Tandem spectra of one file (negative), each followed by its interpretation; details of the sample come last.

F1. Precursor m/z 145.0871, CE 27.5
* 99.0816 -> 1000 C6H11O- (loss of CH2O2)
* 145.0870 -> 379 C7H13O3- (precursor)
* 117.0347 -> 260
* 83.0503 -> 42 C5H7O- (loss of C2H6O2)
* 100.0849 -> 35
Interpretation: Ion formula C7H13O3-; adduct and structure open. Estimated probability 1.00.

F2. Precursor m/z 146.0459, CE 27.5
* 102.0561 -> 1000 C4H8NO2- (loss of CO2)
* 128.0355 -> 331 C5H6NO3- (loss of H2O)
* 146.0459 -> 134 C5H8NO4- (precursor)
Interpretation: Formula C5H9NO4 ([M-H]-), rings plus double bonds: 2. No structure assigned.

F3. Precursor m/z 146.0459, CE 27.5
* 102.0561 -> 1000 C4H8NO2- (loss of CO2)
* 128.0354 -> 317 C5H6NO3- (loss of H2O)
* 146.0458 -> 131 C5H8NO4- (precursor)
* 85.0295 -> 96 C4H5O2- (loss of CH3NO2)
* 87.0088 -> 84 C3H3O3- (loss of C2H5NO)
* 59.0138 -> 47 C2H3O2- acetate or sugar cross-ring ion
* 71.0140 -> 47 C3H3O2- (loss of C2H5NO2)
* 57.0344 -> 31
* 129.0194 -> 31
Interpretation: glutamic acid, NC(CCC(=O)O)C(=O)O; C5H9NO4, [M-H]-. No standard was run. Class: Carboxylic acids and derivatives. Estimated probability 0.93.
Possible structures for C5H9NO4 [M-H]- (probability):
- glutamic acid, NC(CCC(=O)O)C(=O)O: 93%
- not listed: 7%

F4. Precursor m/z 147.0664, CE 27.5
* 85.0296 -> 1000 C4H5O2- (loss of C2H6O2)
* 101.0245 -> 461 C4H5O3- (loss of C2H6O)
* 147.0664 -> 387 C6H11O4- (precursor)
* 57.0345 -> 210 C3H5O- (loss of C3H6O3)
* 103.0402 -> 197 C4H7O3- (loss of C2H4O)
* 73.0294 -> 134 C3H5O2- (loss of C3H6O2)
* 71.0136 -> 117 C3H3O2- (loss of C3H8O2)
* 59.0136 -> 108 C2H3O2- (loss of C4H8O2)
* 101.0608 -> 81 C5H9O2- (loss of CH2O2)
* 75.0089 -> 60 C2H3O3- (loss of C4H8O)
* 72.9929 -> 57 C2HO3- (loss of C4H10O)
* 99.0088 -> 39
* 129.0199 -> 39
Interpretation: Ion formula C6H11O4-; adduct and structure open. Estimated probability 1.00.

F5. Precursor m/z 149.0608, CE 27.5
* 134.0374 -> 1000 C8H6O2-•
* 149.0609 -> 144 C9H9O2- (precursor)
* 121.0297 -> 102 C7H5O2- (loss of C2H4)
* 59.0138 -> 98 C2H3O2- (loss of C7H6)
* 89.0245 -> 58
* 135.0406 -> 52
* 71.0137 -> 32
Interpretation: Ion formula C9H9O2-; adduct and structure open. Class: Phenols. Estimated probability 1.00.

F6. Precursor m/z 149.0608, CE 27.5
* 134.0374 -> 1000 C8H6O2-•
* 121.0297 -> 51 C7H5O2- (loss of C2H4)
* 149.0602 -> 44 C9H9O2- (precursor)
* 135.0405 -> 32
Interpretation: Ion formula C9H9O2-; adduct and structure open. Estimated probability 1.00.

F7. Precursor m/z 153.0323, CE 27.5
* 78.9590 -> 1000 O3P- (loss of C4H10O)
* 125.0010 -> 437 C2H6O4P- (loss of C2H4)
* 153.0320 -> 81 C4H10O4P- (precursor)
* 109.0295 -> 35
Interpretation: C4H10O4P-; most likely C4H11O4P as [M-H]-. No structure assigned. Estimated probability 0.98.
Possible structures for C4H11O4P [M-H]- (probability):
- Diethyl hydrogen phosphate, CCOP(=O)(O)OCC: 22%
- not listed: 78%

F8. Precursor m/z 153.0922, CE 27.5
* 109.0295 -> 1000 C6H5O2- (loss of C3H8)
* 153.0920 -> 113 C9H13O2- (precursor)
* 108.0217 -> 92
* 81.0345 -> 50 C5H5O- (loss of C4H8O)
* 125.0244 -> 42
* 137.9957 -> 36
* 85.0296 -> 31
* 110.0008 -> 31
Interpretation: C9H13O2-; most likely C9H14O2 as [M-H]-. No structure assigned. Estimated probability 0.95.

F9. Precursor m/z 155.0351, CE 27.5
* 111.0452 -> 1000 C6H7O2- (loss of CO2)
* 93.0345 -> 435 C6H5O- (loss of CH2O3)
* 155.0350 -> 315 C7H7O4- (precursor)
* 83.0502 -> 296 C5H7O- (loss of C2O3)
* 69.9024 -> 195
* 83.0140 -> 154 C4H3O2- (loss of C3H4O2)
* 85.0296 -> 132 C4H5O2- (loss of C3H2O2)
* 99.0452 -> 127 C5H7O2- (loss of C2O2)
* 111.0088 -> 110 C5H3O3- (loss of C2H4O)
* 137.0245 -> 98 C7H5O3- (loss of H2O)
* 67.0190 -> 95 C4H3O- (loss of C3H4O3)
* 67.0553 -> 87 C5H7- (loss of C2O4)
* 113.0244 -> 86 C5H5O3- (loss of C2H2O)
* 114.0560 -> 72
* 127.0034 -> 67 C5H3O4- (loss of C2H4)
* 69.0344 -> 66 C4H5O- (loss of C3H2O3)
* 140.0112 -> 58
* 59.0136 -> 41 C2H3O2- (loss of C5H4O2)
Interpretation: C7H7O4-; most likely C7H8O4 as [M-H]-. No structure assigned. Estimated probability 0.96.
Possible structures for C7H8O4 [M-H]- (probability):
- Aspersclerolide A, CC(=O)C1(O)OC(=O)C=C1C: 29%
- Quercilactone A, CC1OC(=O)C2OC(=O)CC12: 15%
- 6-methyl-3,3a,6,6a-tetrahydrofuro[3,4-b]furan-2,4-dione, CC1OC(=O)C2CC(=O)OC12: 4%
- Doederleinic acid, O=C(O)C1=CC(O)C2OC2C1: 4%
- not listed: 48%

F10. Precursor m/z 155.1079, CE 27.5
* 155.1078 -> 1000 C9H15O2- (precursor)
* 85.0295 -> 57 C4H5O2- (loss of C5H10)
* 99.9258 -> 44
* 83.0138 -> 34 C4H3O2- (loss of C5H12)
* 113.0247 -> 34
* 111.0089 -> 25
* 114.0561 -> 21
* 59.0137 -> 19 C2H3O2- (loss of C7H12)
* 67.0188 -> 18 C4H3O- (loss of C5H12O)
* 127.0036 -> 15
* 55.0187 -> 14 C3H3O- (loss of C6H12O)
* 93.0349 -> 14 C6H5O- (loss of C3H10O)
* 111.0450 -> 13 C6H7O2- (loss of C3H8)
* 127.0400 -> 12
* 140.0120 -> 9
* 71.0139 -> 8 C3H3O2- (loss of C6H12)
* 83.0505 -> 7 C5H7O- (loss of C4H8O)
* 111.0357 -> 7
Interpretation: Ion formula C9H15O2-; adduct and structure open. Estimated probability 0.97.

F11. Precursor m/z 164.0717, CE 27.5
* 147.0452 -> 1000 C9H7O2- (loss of NH3)
* 164.0716 -> 492 C9H10NO2- (precursor)
* 72.0091 -> 430 C2H2NO2- (loss of C7H8)
* 103.0554 -> 66 C8H7- (loss of CH3NO2)
* 148.0490 -> 34
Interpretation: Phenylalanine, NC(Cc1ccccc1)C(=O)O; C9H11NO2, [M-H]-. No standard was run. Estimated probability 0.97.
Possible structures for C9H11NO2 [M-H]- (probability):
- Phenylalanine, NC(Cc1ccccc1)C(=O)O: 97%
- not listed: 3%

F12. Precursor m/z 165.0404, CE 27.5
* 87.0087 -> 1000 C3H3O3- (loss of C2H6O3)
* 75.0087 -> 926 C2H3O3- (loss of C3H6O3)
* 165.0403 -> 760 C5H9O6- (precursor)
* 105.0193 -> 712 C3H5O4- (loss of C2H4O2)
* 59.0137 -> 145 C2H3O2- (loss of C3H6O4)
* 129.0194 -> 133 C5H5O4- (loss of 2 H2O)
* 99.0088 -> 132 C4H3O3- (loss of CH6O3)
* 72.9930 -> 126 C2HO3- (loss of C3H8O3)
* 71.0138 -> 116 C3H3O2- (loss of C2H6O4)
* 147.0300 -> 116 C5H7O5- (loss of H2O)
* 101.0243 -> 53 C4H5O3- (loss of CH2O2 + H2O)
* 89.0244 -> 44 C3H5O3- (loss of C2H4O3)
* 85.0294 -> 31
Interpretation: Ion formula C5H9O6-; adduct and structure open. Class: Organooxygen compounds. Estimated probability 1.00.

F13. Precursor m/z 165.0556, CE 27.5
* 165.0557 -> 1000 C9H9O3- (precursor)
* 59.0137 -> 493 C2H3O2- (loss of C7H6O)
* 93.0346 -> 344 C6H5O- (loss of C3H4O2)
* 121.0659 -> 313 C8H9O- (loss of CO2)
* 119.0503 -> 83 C8H7O- (loss of CH2O2)
* 70.8814 -> 39
* 121.0294 -> 34 C7H5O2- (loss of C2H4O)
* 50.9267 -> 17
* 151.9601 -> 16
Interpretation: Ion formula C9H9O3-; adduct and structure open. Class: Phenylpropanoic acids. Estimated probability 1.00.

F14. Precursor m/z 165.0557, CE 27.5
* 165.0556 -> 1000 C9H9O3- (precursor)
* 59.0138 -> 443 C2H3O2- (loss of C7H6O)
* 93.0346 -> 333 C6H5O- (loss of C3H4O2)
* 121.0659 -> 292 C8H9O- (loss of CO2)
* 119.0500 -> 71 C8H7O- (loss of CH2O2)
* 70.0149 -> 29
* 94.0377 -> 16
* 94.0321 -> 14
Interpretation: Ion formula C9H9O3-; adduct and structure open. Class: Phenylpropanoic acids. Estimated probability 1.00.

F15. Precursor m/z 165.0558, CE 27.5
* 147.0452 -> 1000 C9H7O2- (loss of H2O)
* 119.0503 -> 387 C8H7O- (loss of CH2O2)
* 72.9931 -> 337 C2HO3- (loss of C7H8)
* 165.0557 -> 306 C9H9O3- (precursor)
* 121.0296 -> 144
* 103.0552 -> 48 C8H7- (loss of CH2O3)
* 148.0483 -> 37
Interpretation: C9H10O3, seen as [M-H]-. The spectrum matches 3-phenyllactic acid, c1ccccc1CC(O)C(=O)O (MSI level 2). The spectrum does not separate it from Tropic acid (O=C(O)C(CO)c1ccccc1). Belongs to Phenylpropanoids and polyketides / Phenylpropanoic acids.

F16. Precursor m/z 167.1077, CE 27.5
* 167.1078 -> 1000 C10H15O2- (precursor)
* 59.0138 -> 398 C2H3O2- (loss of C8H12)
* 149.0971 -> 268 C10H13O- (loss of H2O)
* 152.0116 -> 266
* 108.0217 -> 132
* 123.0452 -> 96 C7H7O2- (loss of C3H8)
* 123.0086 -> 47
* 95.0139 -> 32 C5H3O2- (loss of C5H12)
* 71.0139 -> 18 C3H3O2- (loss of C7H12)
Interpretation: Ion formula C10H15O2-; adduct and structure open. Estimated probability 1.00.

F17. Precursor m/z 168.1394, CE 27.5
* 58.0298 -> 1000 C2H4NO- (loss of C8H14)
* 168.1391 -> 76 C10H18NO- (precursor)
* 125.0245 -> 31
Interpretation: C10H18NO-; most likely C10H19NO as [M-H]-. No structure assigned. Estimated probability 0.98.

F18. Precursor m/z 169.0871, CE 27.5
* 125.0973 -> 1000 C8H13O- (loss of CO2)
* 71.0502 -> 357 C4H7O- (loss of C5H6O2)
* 169.0871 -> 108 C9H13O3- (precursor)
* 125.0245 -> 104 C6H5O3- (loss of C3H8)
* 123.0816 -> 97 C8H11O- (loss of CH2O2)
* 69.0346 -> 82 C4H5O- (loss of C5H8O2)
* 83.0502 -> 80 C5H7O- (loss of C4H6O2)
* 55.0188 -> 70 C3H3O- (loss of C6H10O2)
Interpretation: Precursor ion composition C9H13O3-; no structure assigned.

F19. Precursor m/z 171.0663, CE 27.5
* 127.0766 -> 1000 C7H11O2- (loss of CO2)
* 171.0664 -> 596 C8H11O4- (precursor)
* 109.0659 -> 514 C7H9O- (loss of CH2O3)
* 81.0346 -> 265 C5H5O- (loss of C3H6O3)
* 59.0138 -> 120 C2H3O2- (loss of C6H8O2)
* 107.0503 -> 37
* 130.0874 -> 36
Interpretation: Ion formula C8H11O4-; adduct and structure open. Estimated probability 0.91.

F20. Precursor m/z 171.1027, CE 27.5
* 127.1129 -> 1000 C8H15O- (loss of CO2)
* 171.1027 -> 674 C9H15O3- (precursor)
* 71.0502 -> 421 C4H7O- (loss of C5H8O2)
* 153.0922 -> 175 C9H13O2- (loss of H2O)
* 125.0974 -> 83 C8H13O- (loss of CH2O2)
* 99.0814 -> 60 C6H11O- (loss of C3H4O2)
* 83.0503 -> 47 C5H7O- (loss of C4H8O2)
Interpretation: Ion formula C9H15O3-; adduct and structure open. Class: Fatty Acyls. Estimated probability 1.00.

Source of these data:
Source given for the study: Adiantum capillus-veneris
Instrument: Q Exactive
Data set: Reference metabolome of Adiantum capillus-veneris, several tissues, redundant spectra removed
